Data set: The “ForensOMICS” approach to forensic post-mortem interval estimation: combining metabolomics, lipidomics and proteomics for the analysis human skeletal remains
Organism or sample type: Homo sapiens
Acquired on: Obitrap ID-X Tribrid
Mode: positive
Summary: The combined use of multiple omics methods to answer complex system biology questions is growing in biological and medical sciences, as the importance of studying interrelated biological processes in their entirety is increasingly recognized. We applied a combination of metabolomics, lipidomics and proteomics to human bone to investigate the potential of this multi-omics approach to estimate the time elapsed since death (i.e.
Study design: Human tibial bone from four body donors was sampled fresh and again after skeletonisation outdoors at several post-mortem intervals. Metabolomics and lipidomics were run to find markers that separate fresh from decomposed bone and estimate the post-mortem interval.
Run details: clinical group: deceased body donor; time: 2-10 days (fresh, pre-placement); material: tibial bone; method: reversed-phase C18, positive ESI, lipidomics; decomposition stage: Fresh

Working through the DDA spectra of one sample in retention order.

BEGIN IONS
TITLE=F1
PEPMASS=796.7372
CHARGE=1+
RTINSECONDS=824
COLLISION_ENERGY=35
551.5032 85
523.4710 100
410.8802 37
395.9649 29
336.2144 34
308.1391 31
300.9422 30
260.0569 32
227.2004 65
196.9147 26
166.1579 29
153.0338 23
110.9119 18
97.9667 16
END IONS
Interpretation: triacylglycerol; TG 46:0; C49H94O6; [M+NH4]+.
Annotated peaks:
551.5032: C35H67O4+
523.4710: C33H63O4+
227.2004: C14H27O2+
166.1579: C11H20N+

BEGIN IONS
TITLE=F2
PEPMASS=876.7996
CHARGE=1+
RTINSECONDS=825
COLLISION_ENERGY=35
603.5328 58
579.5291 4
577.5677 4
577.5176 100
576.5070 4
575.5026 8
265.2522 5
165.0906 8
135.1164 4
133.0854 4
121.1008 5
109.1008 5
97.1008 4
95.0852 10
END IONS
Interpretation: [M+NH4]+ of TG 52:2, C55H102O6 (rule-based lipid annotation). Only the total of carbons and double bonds is known.
Annotated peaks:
603.5328: C39H71O4+
577.5176: C37H69O4+
575.5026: C37H67O4+
265.2522: C18H33O+
165.0906: C10H13O2+
121.1008: C9H13+
109.1008: C8H13+
97.1008: C7H13+
95.0852: C7H11+

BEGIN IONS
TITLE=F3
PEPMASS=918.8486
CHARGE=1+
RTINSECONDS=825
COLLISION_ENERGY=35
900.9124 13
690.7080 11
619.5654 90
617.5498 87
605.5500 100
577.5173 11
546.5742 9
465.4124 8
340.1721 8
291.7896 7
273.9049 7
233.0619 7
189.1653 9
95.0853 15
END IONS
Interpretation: Lipid: TG 55:2 (C58H108O6, [M+NH4]+). Sum composition; the individual chains are not resolved.
Annotated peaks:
690.7080: C46H92NO2+
619.5654: C40H75O4+
617.5498: C40H73O4+
605.5500: C39H73O4+
577.5173: C37H69O4+
95.0853: C7H11+

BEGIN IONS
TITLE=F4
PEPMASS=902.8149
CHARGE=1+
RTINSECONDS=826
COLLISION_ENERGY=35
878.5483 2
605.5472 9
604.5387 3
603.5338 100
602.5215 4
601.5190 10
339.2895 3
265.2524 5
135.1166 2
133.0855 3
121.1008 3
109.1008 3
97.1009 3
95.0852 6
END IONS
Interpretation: triacylglycerol; TG 54:3; C57H104O6; [M+NH4]+.
Annotated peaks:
605.5472: C39H73O4+
603.5338: C39H71O4+
601.5190: C39H69O4+
265.2524: C18H33O+
95.0852: C7H11+

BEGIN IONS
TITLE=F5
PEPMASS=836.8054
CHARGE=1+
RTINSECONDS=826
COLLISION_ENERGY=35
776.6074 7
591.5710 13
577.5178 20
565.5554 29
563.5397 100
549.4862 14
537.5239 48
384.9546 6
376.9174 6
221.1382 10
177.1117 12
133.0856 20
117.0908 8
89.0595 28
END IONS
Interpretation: Tentative composition C53H106NO5+.
Annotated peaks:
591.5710: C39H75O3+
565.5554: C37H73O3+
563.5397: C37H71O3+
537.5239: C35H69O3+
117.0908: C6H13O2+

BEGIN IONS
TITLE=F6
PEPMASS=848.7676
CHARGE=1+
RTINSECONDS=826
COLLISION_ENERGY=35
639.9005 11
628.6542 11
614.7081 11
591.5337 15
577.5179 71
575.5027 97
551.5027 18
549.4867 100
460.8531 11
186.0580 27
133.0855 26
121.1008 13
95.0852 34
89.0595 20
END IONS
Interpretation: triacylglycerol; TG 50:2; C53H98O6; [M+NH4]+.
Annotated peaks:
591.5337: C38H71O4+
577.5179: C37H69O4+
575.5027: C37H67O4+
551.5027: C35H67O4+
549.4867: C35H65O4+
121.1008: C9H13+
95.0852: C7H11+

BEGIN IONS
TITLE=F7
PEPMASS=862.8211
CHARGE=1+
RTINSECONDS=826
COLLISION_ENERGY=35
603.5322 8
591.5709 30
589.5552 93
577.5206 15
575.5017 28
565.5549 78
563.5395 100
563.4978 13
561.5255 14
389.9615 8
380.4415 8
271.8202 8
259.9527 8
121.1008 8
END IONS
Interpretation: Tentative composition C55H108NO5+.
Annotated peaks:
591.5709: C39H75O3+
589.5552: C39H73O3+
565.5549: C37H73O3+
563.5395: C37H71O3+
121.1008: C9H13+

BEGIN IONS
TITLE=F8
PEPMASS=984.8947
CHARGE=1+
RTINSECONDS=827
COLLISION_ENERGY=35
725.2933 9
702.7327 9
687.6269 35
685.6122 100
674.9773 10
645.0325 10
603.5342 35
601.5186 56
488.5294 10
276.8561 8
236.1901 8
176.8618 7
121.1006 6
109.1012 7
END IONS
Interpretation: [M+NH4]+ of TG 60:4, C63H114O6 (rule-based lipid annotation).
Annotated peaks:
687.6269: C45H83O4+
685.6122: C45H81O4+
603.5342: C39H71O4+
601.5186: C39H69O4+
121.1006: C9H13+
109.1012: C8H13+

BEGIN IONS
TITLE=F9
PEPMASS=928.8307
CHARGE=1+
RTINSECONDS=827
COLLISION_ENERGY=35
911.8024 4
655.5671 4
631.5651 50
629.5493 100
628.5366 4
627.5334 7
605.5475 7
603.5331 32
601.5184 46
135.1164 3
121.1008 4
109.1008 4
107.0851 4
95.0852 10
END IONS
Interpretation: Ion C59H110NO6+, likely [M+NH4]+ of C59H106O6; structure open. Class: Glycerolipids.
Annotated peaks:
911.8024: C59H107O6+ loss of NH3
631.5651: C41H75O4+
629.5493: C41H73O4+
627.5334: C41H71O4+
605.5475: C39H73O4+
603.5331: C39H71O4+
601.5184: C39H69O4+
121.1008: C9H13+
109.1008: C8H13+
107.0851: C8H11+
95.0852: C7H11+

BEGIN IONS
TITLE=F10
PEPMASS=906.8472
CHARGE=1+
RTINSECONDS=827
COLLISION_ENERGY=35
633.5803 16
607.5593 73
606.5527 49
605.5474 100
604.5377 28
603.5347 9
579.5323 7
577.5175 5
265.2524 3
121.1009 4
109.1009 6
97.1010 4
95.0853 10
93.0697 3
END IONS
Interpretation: Lipid: TG 54:1 (C57H108O6, [M+NH4]+). Only the total of carbons and double bonds is known.
Annotated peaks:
633.5803: C41H77O4+
605.5474: C39H73O4+
579.5323: C37H71O4+
577.5175: C37H69O4+
121.1009: C9H13+
109.1009: C8H13+
97.1010: C7H13+
95.0853: C7H11+

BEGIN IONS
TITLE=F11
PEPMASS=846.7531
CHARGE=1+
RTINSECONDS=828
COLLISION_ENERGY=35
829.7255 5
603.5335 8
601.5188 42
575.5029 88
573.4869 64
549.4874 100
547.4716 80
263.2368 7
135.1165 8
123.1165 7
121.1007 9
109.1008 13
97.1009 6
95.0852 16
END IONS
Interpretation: Level 3: TG 50:3 | C53H96O6 | [M+NH4]+. Sum composition; the individual chains are not resolved.
Annotated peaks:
829.7255: C53H97O6+ loss of NH3
603.5335: C39H71O4+
601.5188: C39H69O4+
575.5029: C37H67O4+
573.4869: C37H65O4+
549.4874: C35H65O4+
547.4716: C35H63O4+
263.2368: C18H31O+
135.1165: C10H15+
123.1165: C9H15+
121.1007: C9H13+
109.1008: C8H13+
97.1009: C7H13+
95.0852: C7H11+

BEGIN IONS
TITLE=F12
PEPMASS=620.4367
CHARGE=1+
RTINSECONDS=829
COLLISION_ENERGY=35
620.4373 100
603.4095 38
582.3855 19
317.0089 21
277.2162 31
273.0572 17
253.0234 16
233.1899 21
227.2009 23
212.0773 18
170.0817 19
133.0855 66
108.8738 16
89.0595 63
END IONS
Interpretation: Composition C32H62NO10+; not identified further.
Annotated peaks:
620.4373: precursor
603.4095: C32H59O10+ loss of NH3
277.2162: C18H29O2+
233.1899: C16H25O+
227.2009: C14H27O2+
170.0817: C8H12NO3+
133.0855: C6H13O3+
89.0595: C4H9O2+
